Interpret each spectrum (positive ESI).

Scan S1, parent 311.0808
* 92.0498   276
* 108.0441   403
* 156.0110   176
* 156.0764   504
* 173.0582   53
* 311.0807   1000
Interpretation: [M+H]+ of Sulfadimethoxine (C12H14N4O4S); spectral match. COc1cc(NS(=O)(=O)c2ccc(N)cc2)nc(OC)n1 Alternative with the same formula: Sulfadoxine (COc1ncnc(NS(=O)(=O)c2ccc(N)cc2)c1OC). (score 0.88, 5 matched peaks). Observed at 6.0 min.
Assigned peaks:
- 311.0807 C12H15N4O4S+ (precursor)
- 156.0764 C6H10N3O2+
- 156.0110 C6H6NO2S+
- 108.0441 C6H6NO+
- 92.0498 C6H6N+

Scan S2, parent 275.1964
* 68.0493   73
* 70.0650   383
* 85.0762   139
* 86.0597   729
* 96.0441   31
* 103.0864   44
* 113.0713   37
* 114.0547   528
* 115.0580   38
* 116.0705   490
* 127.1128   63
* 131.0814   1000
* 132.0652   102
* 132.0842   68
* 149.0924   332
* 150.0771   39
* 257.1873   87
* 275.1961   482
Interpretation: Ion C13H27N2O4+, likely [M+H]+ of C13H26N2O4; structure open. Estimated probability 1.00. Observed at 6.0 min.
Assigned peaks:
- 275.1961 C13H27N2O4+ (precursor)
- 149.0924 C5H13N2O3+
- 132.0652 C5H10NO3+
- 131.0814 C5H11N2O2+
- 116.0705 C5H10NO2+
- 114.0547 C5H8NO2+
- 103.0864 C4H11N2O+
- 86.0597 C4H8NO+
- 85.0762 C4H9N2+
- 70.0650 C4H8N+
- 68.0493 C4H6N+
Chance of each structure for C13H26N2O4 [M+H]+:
- CCCCCCCC(=O)N(O)CCCC(N)C(=O)O (in silico), p=13%
- other, p=87%

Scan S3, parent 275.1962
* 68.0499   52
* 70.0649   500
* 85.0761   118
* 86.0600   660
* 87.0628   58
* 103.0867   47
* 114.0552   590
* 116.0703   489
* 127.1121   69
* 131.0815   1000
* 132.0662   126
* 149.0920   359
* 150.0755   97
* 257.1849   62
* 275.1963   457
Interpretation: Ion C13H27N2O4+, likely [M+H]+ of C13H26N2O4; structure open. Estimated probability 1.00. Observed at 6.0 min.
Assigned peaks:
- 275.1963 C13H27N2O4+ (precursor)
- 257.1849 C13H25N2O3+
- 150.0755 C5H12NO4+
- 149.0920 C5H13N2O3+
- 131.0815 C5H11N2O2+
- 127.1121 C8H15O+
- 116.0703 C5H10NO2+
- 114.0552 C5H8NO2+
- 103.0867 C4H11N2O+
- 86.0600 C4H8NO+
- 85.0761 C4H9N2+
- 70.0649 C4H8N+
- 68.0499 C4H6N+
Chance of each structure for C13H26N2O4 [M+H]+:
- CCCCCCCC(=O)N(O)CCCC(N)C(=O)O (in silico), p=13%
- other, p=87%

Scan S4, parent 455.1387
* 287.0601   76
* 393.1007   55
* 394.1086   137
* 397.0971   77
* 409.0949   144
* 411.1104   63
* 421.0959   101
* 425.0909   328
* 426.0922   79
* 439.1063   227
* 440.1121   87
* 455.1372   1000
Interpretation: Formula C17H26O14 ([M+H]+), rings plus double bonds: 5. No structure assigned. Observed at 6.5 min.
Assigned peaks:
- 455.1372 C17H27O14+ (precursor)
- 439.1063 C16H23O14+
- 425.0909 C15H21O14+
- 421.0959 C16H21O13+
- 411.1104 C15H23O13+
- 409.0949 C15H21O13+
- 397.0971 C14H21O13+
- 394.1086 C15H22O12+•
- 393.1007 C15H21O12+
- 287.0601 C8H15O11+

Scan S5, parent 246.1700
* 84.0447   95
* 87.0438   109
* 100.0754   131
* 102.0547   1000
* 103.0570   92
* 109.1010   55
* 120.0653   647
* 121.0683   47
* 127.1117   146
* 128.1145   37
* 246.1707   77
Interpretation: The ion is C12H24NO4+. Estimated probability 1.00. Observed at 7.6 min.
Assigned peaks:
- 246.1707 C12H24NO4+ (precursor)
- 127.1117 C8H15O+
- 120.0653 C4H10NO3+
- 109.1010 C8H13+
- 102.0547 C4H8NO2+
- 100.0754 C5H10NO+
- 87.0438 C4H7O2+
- 84.0447 C4H6NO+

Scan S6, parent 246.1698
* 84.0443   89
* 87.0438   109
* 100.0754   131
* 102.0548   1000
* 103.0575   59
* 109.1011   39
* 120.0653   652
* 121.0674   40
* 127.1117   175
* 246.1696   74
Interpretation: The ion is C12H24NO4+. Estimated probability 1.00. Observed at 7.6 min.
Assigned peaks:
- 246.1696 C12H24NO4+ (precursor)
- 127.1117 C8H15O+
- 120.0653 C4H10NO3+
- 102.0548 C4H8NO2+
- 100.0754 C5H10NO+
- 87.0438 C4H7O2+
- 84.0443 C4H6NO+

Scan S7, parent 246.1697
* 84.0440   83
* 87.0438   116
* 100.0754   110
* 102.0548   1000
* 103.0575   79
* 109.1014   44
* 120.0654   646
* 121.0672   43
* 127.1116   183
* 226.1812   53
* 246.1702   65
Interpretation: The ion is C12H24NO4+. Estimated probability 1.00. Observed at 7.7 min.
Assigned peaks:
- 246.1702 C12H24NO4+ (precursor)
- 127.1116 C8H15O+
- 120.0654 C4H10NO3+
- 109.1014 C8H13+
- 102.0548 C4H8NO2+
- 100.0754 C5H10NO+
- 87.0438 C4H7O2+
- 84.0440 C4H6NO+

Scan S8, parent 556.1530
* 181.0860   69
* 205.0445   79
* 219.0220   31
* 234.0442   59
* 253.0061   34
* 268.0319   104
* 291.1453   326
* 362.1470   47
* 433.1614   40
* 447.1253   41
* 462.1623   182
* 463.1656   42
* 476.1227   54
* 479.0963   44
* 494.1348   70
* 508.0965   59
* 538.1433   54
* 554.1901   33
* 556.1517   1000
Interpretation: Level 4: C25H21F3N7O5+. Observed at 7.8 min.
Assigned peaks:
- 556.1517 C25H21F3N7O5+ (precursor)
- 538.1433 C25H19F3N7O4+
- 508.0965 C23H13F3N7O4+
- 494.1348 C23H18F2N7O4+
- 479.0963 C24H14F3N4O4+
- 476.1227 C23H17FN6O5+•
- 433.1614 C22H21N6O4+

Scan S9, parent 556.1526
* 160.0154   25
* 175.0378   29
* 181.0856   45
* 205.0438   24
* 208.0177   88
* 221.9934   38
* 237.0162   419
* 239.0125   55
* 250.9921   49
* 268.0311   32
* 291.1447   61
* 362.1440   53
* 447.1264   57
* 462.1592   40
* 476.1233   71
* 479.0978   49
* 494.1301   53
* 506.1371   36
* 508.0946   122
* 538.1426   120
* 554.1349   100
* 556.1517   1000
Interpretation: Precursor ion composition C28H20F2N7O4+; no structure assigned. Observed at 8.1 min.
Assigned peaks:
- 556.1517 C28H20F2N7O4+ (precursor)
- 538.1426 C28H18F2N7O3+
- 508.0946 C26H12F2N7O3+
- 494.1301 C27H16F2N6O2+•
- 476.1233 C26H15FN7O2+

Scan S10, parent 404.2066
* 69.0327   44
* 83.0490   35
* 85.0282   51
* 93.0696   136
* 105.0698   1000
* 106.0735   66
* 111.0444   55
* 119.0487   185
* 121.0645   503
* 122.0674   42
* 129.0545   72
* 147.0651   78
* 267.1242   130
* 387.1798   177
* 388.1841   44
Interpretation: The ion is C22H30NO6+. Estimated probability 1.00. Observed at 9.1 min.
Assigned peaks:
- 387.1798 C22H27O6+
- 267.1242 C17H17NO2+•
- 147.0651 C6H11O4+
- 129.0545 C6H9O3+
- 121.0645 C8H9O+
- 119.0487 C8H7O+
- 111.0444 C6H7O2+
- 105.0698 C8H9+
- 93.0696 C7H9+
- 85.0282 C4H5O2+
- 69.0327 C4H5O+

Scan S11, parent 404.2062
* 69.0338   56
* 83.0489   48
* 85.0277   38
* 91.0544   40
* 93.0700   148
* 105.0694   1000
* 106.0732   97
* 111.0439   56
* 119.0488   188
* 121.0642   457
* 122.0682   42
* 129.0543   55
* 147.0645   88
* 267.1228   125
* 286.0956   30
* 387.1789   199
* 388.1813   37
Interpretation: Ion C22H30NO6+, likely [M+NH4]+ of C22H26O6; structure open. Estimated probability 0.94. Observed at 9.1 min.
Assigned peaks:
- 387.1789 C22H27O6+
- 267.1228 C14H19O5+
- 147.0645 C6H11O4+
- 129.0543 C6H9O3+
- 121.0642 C8H9O+
- 119.0488 C8H7O+
- 111.0439 C6H7O2+
- 105.0694 C8H9+
- 93.0700 C7H9+
- 83.0489 C5H7O+
- 69.0338 C4H5O+
Chance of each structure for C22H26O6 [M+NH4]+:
- Cc1ccc(C2OC3COC(c4ccc(C)cc4)OC3C(C(O)CO)O2)cc1, p=47%
- Cc1ccc(C2OCC(C(O)C(O)C3COC(c4ccc(C)cc4)O3)O2)cc1, p=9%
- Cc1ccccc1C1OC2COC(c3ccccc3C)OC2C(C(O)CO)O1, p=4%
- Cc1ccc(C2OCC(C3OC(c4ccc(C)cc4)OC3C(O)CO)O2)cc1, p=3%
- other, p=37%

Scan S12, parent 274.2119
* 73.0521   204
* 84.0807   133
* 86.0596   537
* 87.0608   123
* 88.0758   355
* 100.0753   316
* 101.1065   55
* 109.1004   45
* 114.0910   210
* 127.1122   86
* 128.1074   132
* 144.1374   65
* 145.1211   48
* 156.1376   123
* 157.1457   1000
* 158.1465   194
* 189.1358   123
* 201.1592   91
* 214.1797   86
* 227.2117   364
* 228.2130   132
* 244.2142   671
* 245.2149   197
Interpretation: [M+H]+, C13H27N3O3, CCCCCCCC(=O)NCC(C(C)C)[N+]([O-])=NO, Fragin [level 2]. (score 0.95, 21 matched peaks). Observed at 9.2 min.
Assigned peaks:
- 214.1797 C12H24NO2+
- 201.1592 C10H21N2O2+
- 156.1376 C9H18NO+ (piece *CNC(=O)CCCCCCC)
- 145.1211 C8H17O2+
- 144.1374 C8H18NO+ (piece *NC(=O)CCCCCCC)
- 128.1074 C7H14NO+
- 127.1122 C8H15O+ (piece *C(=O)CCCCCCC)
- 114.0910 C6H12NO+
- 109.1004 C8H13+
- 101.1065 C5H13N2+
- 100.0753 C5H10NO+
- 88.0758 C4H10NO+
- 86.0596 C4H8NO+
- 84.0807 C5H10N+

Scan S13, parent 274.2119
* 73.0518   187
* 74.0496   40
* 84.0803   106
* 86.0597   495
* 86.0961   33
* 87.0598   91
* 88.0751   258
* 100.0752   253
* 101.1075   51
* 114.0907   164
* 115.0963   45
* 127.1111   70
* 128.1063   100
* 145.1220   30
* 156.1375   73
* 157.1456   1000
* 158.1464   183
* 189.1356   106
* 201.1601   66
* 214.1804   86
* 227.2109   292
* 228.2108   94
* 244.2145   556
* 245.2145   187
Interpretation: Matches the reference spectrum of Fragin. Formula C13H27N3O3, ion [M+H]+, structure CCCCCCCC(=O)NCC(C(C)C)[N+]([O-])=NO. A positional isomer or stereoisomer could give the same spectrum. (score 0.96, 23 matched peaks). Observed at 9.2 min.
Assigned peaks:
- 214.1804 C12H24NO2+
- 156.1375 C9H18NO+ (piece *CNC(=O)CCCCCCC)
- 145.1220 C8H17O2+
- 128.1063 C7H14NO+
- 127.1111 C8H15O+ (piece *C(=O)CCCCCCC)
- 114.0907 C6H12NO+
- 101.1075 C5H13N2+
- 100.0752 C5H10NO+
- 88.0751 C4H10NO+
- 86.0961 C5H12N+
- 86.0597 C4H8NO+
- 84.0803 C5H10N+

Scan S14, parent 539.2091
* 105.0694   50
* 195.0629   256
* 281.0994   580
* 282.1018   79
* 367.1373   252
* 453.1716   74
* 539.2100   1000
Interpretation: The ion is C24H36NaO12+. Estimated probability 1.00. Observed at 10.4 min.
Assigned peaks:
- 539.2100 C24H36NaO12+ (precursor)
- 453.1716 C20H30NaO10+
- 367.1373 C18H23O8+
- 281.0994 C12H18NaO6+
- 195.0629 C8H12NaO4+
- 105.0694 C8H9+

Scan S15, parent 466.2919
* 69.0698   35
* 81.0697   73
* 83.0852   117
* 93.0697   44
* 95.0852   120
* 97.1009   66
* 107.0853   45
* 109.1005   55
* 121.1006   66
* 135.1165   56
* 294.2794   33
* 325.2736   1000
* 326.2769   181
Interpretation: [M+H]+ of LPE 17:1, C22H44NO7P (rule-based lipid annotation). The chain is known only by its carbons and double bonds. Observed at 11.2 min.
Assigned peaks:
- 325.2736 C20H37O3+
- 135.1165 C10H15+
- 121.1006 C9H13+
- 109.1005 C8H13+
- 107.0853 C8H11+
- 97.1009 C7H13+
- 95.0852 C7H11+
- 93.0697 C7H9+
- 83.0852 C6H11+
- 81.0697 C6H9+

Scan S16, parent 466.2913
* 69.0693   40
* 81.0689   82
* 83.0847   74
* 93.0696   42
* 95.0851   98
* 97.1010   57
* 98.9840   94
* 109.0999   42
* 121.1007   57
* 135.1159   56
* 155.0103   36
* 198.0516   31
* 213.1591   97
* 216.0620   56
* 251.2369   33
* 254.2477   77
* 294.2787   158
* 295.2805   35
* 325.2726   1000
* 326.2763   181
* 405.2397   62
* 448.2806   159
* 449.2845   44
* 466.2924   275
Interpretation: Level 3: LPE 17:1 | C22H44NO7P | [M+H]+. Observed at 11.4 min.
Assigned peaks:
- 466.2924 C22H45NO7P+ (precursor)
- 448.2806 C22H43NO6P+
- 405.2397 C20H38O6P+
- 325.2726 C20H37O3+
- 294.2787 C19H36NO+
- 254.2477 C16H32NO+
- 216.0620 C5H15NO6P+
- 135.1159 C10H15+
- 121.1007 C9H13+
- 109.0999 C8H13+
- 98.9840 H4O4P+
- 97.1010 C7H13+
- 95.0851 C7H11+
- 93.0696 C7H9+
- 83.0847 C6H11+
- 81.0689 C6H9+

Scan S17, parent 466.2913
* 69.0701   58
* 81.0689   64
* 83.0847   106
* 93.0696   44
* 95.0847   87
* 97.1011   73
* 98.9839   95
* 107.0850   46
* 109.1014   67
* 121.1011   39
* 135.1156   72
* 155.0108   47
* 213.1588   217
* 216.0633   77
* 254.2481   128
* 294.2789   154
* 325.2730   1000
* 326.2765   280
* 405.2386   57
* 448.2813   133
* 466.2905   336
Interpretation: Lipid: LPE 17:1 (C22H44NO7P, [M+H]+). Observed at 11.5 min.
Assigned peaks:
- 466.2905 C22H45NO7P+ (precursor)
- 448.2813 C22H43NO6P+
- 405.2386 C20H38O6P+
- 325.2730 C20H37O3+
- 294.2789 C19H36NO+
- 216.0633 C5H15NO6P+
- 155.0108 C3H8O5P+
- 135.1156 C10H15+
- 109.1014 C8H13+
- 107.0850 C8H11+
- 98.9839 H4O4P+
- 97.1011 C7H13+
- 95.0847 C7H11+
- 93.0696 C7H9+
- 83.0847 C6H11+
- 81.0689 C6H9+
- 69.0701 C5H9+

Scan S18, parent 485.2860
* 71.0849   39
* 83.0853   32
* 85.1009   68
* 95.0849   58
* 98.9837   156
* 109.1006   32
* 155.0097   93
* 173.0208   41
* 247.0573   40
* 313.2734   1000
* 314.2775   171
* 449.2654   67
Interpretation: [M+H]+ of C22H45O9P. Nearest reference: LPG 16:0; the fit is partial. Branching and the place of the chain on the backbone are not determined. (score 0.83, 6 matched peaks). Observed at 11.5 min.
Assigned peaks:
- 449.2654 C22H42O7P+
- 313.2734 C19H37O3+
- 247.0573 C6H16O8P+
- 173.0208 C3H10O6P+
- 155.0097 C3H8O5P+
- 109.1006 C8H13+

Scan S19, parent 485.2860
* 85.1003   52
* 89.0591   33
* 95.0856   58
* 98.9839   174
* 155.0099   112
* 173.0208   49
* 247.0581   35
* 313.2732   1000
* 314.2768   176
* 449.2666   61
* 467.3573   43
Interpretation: C22H45O9P, [M+H]+: LPG 16:0 or an isomer (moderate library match). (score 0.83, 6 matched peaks). Observed at 11.6 min.
Assigned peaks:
- 449.2666 C22H42O7P+
- 313.2732 C19H37O3+
- 173.0208 C3H10O6P+
- 155.0099 C3H8O5P+

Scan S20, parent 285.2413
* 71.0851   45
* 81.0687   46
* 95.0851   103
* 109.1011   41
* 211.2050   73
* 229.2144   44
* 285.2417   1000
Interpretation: The ion is C17H33O3+. Estimated probability 0.99. Observed at 13.0 min.
Assigned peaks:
- 285.2417 C17H33O3+ (precursor)
- 229.2144 C14H29O2+
- 211.2050 C14H27O+
- 109.1011 C8H13+
- 95.0851 C7H11+
- 81.0687 C6H9+
- 71.0851 C5H11+

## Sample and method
Organism or sample type: Burkholderia cenocepacia
Instrument: impact II
Preparation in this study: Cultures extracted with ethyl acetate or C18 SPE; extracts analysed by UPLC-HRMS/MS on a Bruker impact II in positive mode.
Sample metadata: extract: ethyl acetate; method: positive mode, impact II; medium: M9 minimal medium; strain: K56-2; genotype: hmgA mutant (pyomelanin-producing)
Title: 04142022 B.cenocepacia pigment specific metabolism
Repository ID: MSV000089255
